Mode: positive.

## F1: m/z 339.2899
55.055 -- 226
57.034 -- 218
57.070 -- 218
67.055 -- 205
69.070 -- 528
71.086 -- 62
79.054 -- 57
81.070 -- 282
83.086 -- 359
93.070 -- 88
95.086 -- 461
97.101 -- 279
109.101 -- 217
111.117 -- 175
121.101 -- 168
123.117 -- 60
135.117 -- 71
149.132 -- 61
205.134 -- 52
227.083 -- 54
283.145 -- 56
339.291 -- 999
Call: Likely formula C21H40O4 ([M+H-H2O]+, ion C21H39O3+). RT = 398 s

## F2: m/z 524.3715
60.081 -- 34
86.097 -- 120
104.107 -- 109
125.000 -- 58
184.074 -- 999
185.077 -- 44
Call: LPC 18:0, C26H54NO7P, [M+H]+; lysophosphatidylcholine by its class-specific fragments. RT = 399 s

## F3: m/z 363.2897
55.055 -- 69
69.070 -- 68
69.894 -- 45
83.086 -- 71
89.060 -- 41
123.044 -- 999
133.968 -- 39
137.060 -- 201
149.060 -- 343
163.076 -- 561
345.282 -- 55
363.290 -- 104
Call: Ion formula C23H39O3+; adduct and structure open. RT = 399 s

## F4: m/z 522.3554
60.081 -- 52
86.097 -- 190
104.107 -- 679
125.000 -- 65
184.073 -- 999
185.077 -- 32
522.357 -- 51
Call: lysophosphatidylcholine; LPC 18:1; C26H52NO7P; [M+H]+. The chain is known only by its carbons and double bonds. RT = 402 s

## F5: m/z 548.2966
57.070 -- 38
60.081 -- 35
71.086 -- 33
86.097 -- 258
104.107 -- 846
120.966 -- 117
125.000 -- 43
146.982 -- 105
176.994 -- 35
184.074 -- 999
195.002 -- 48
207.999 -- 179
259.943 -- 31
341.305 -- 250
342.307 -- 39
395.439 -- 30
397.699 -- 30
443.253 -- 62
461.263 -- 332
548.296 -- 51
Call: Ion formula C24H48NNaO9P+; adduct and structure open. Likely class: Glycerophospholipids. RT = 403 s

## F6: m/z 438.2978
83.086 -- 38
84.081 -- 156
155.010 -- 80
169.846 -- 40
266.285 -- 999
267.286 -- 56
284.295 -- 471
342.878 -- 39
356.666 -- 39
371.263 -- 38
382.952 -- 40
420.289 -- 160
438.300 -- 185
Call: LPE O-16:1, C21H44NO6P, [M+H]+ (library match). The chain is known only by its carbons and double bonds. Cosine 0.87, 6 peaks. RT = 406 s

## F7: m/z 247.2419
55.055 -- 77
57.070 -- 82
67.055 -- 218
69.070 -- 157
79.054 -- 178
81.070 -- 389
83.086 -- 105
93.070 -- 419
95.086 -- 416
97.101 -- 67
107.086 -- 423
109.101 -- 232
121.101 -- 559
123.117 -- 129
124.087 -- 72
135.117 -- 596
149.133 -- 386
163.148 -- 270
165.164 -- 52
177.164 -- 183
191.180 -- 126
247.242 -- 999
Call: Ion formula C18H31+; adduct and structure open. RT = 408 s

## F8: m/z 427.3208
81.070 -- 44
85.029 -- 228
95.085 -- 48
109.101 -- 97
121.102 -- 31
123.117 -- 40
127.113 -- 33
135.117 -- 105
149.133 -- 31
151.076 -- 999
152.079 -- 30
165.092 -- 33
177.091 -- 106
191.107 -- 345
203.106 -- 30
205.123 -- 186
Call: Ion formula C28H43O3+; adduct and structure open. RT = 409 s.
Candidates for C28H42O3 [M+H]+, with the chance of each: 13'-Hydroxy-gamma-tocotrienol, CC(=CCCC(C)=CCCC(C)=CCCC1(C)CCc2cc(O)c(C)c(C)c2O1)CO (0.23); CC(C)=CCCC(C)=CCCC(C)=CCCC(C)(O)CCC1=CC(=O)C(C)=C(C)C1=O (0.05); CC(C)=CCCC(C)=CCCC(C)=CCCC1(C)CCc2c(C)c(OO)cc(C)c2O1 (0.04); CC(C)=CCCC(C)=CCCC(C)=CCCC1(C)CCc2cc(OO)c(C)c(C)c2O1 (0.04); none of these (0.64)

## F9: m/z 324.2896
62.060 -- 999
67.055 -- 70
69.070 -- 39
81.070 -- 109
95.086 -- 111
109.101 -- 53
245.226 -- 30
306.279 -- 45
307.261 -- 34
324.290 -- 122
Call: [M+H]+ of NAE 18:2, C20H37NO2. RT = 409 s

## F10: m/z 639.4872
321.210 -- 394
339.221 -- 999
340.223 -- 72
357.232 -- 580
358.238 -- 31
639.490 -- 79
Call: No annotation. RT = 410 s

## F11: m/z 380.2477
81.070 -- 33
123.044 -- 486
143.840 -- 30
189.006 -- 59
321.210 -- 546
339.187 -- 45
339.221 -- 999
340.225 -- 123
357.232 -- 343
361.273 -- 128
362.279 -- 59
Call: No confident match or formula. RT = 411 s

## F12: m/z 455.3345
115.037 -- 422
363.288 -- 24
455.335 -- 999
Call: Likely formula C24H48O6 ([M+Na]+, ion C24H48NaO6+). RT = 413 s

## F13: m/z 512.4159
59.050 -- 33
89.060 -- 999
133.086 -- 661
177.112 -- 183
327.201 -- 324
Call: Likely formula C26H54O8 ([M+NH4]+, ion C26H58NO8+). RT = 413 s.
Candidates for C26H54O8 [M+NH4]+, with the chance of each: Dodecylheptaglycol, CCCCCCCCCCCCOCCOCCOCCOCCOCCOCCOCCO (0.30); CCCCCCCCCCC(C)OCCOCCOCCOCCOCCOCCOCCO (in silico) (0.05); none of these (0.65)

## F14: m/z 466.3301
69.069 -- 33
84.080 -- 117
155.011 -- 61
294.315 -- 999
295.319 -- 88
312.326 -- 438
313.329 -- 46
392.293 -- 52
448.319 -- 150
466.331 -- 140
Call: Likely formula C23H48NO6P ([M+H]+, ion C23H49NO6P+). RT = 414 s

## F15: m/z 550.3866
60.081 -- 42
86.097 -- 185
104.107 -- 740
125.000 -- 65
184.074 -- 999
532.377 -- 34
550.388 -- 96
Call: LPC 20:1, C28H56NO7P, [M+H]+; lysophosphatidylcholine by its class-specific fragments. RT = 414 s

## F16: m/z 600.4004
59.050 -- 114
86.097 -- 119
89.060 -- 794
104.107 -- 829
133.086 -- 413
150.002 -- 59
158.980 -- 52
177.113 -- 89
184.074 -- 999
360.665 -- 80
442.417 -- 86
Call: lysophosphatidylcholine; LPC 24:4; C32H58NO7P; [M+H]+. The chain is known only by its carbons and double bonds. RT = 416 s

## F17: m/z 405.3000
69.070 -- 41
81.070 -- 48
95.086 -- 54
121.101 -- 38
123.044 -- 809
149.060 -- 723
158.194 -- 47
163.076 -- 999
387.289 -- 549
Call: Ion formula C25H41O4+; adduct and structure open. RT = 419 s

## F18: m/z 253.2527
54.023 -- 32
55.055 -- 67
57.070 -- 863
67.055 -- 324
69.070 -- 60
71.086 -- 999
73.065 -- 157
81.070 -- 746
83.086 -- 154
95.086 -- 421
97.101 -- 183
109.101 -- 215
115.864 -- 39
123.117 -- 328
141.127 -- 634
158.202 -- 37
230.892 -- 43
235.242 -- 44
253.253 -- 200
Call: Ion formula C17H33O+; adduct and structure open. Likely class: Fatty Acyls. RT = 421 s

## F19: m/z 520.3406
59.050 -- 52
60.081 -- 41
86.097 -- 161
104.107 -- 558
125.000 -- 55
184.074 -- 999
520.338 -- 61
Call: lysophosphatidylcholine; LPC 18:2; C26H50NO7P; [M+H]+. Double-bond position and branching are not determined. RT = 421 s

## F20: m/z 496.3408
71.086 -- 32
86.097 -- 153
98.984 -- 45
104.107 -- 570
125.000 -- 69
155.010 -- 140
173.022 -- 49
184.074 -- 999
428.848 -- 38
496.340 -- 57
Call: LPC 16:0, C24H50NO7P, [M+H]+; lysophosphatidylcholine by its class-specific fragments. RT = 423 s

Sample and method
Organism: Mus musculus
MS platform: Q Exactive
Preparation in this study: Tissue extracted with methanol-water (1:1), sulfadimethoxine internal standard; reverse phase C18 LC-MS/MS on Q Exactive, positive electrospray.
This injection: extract: methanol-water (1:1); method: reverse phase C18, positive ESI, Q Exactive
Study: ABX 3D Mouse Plates 1-16
Tags: 3DMouse
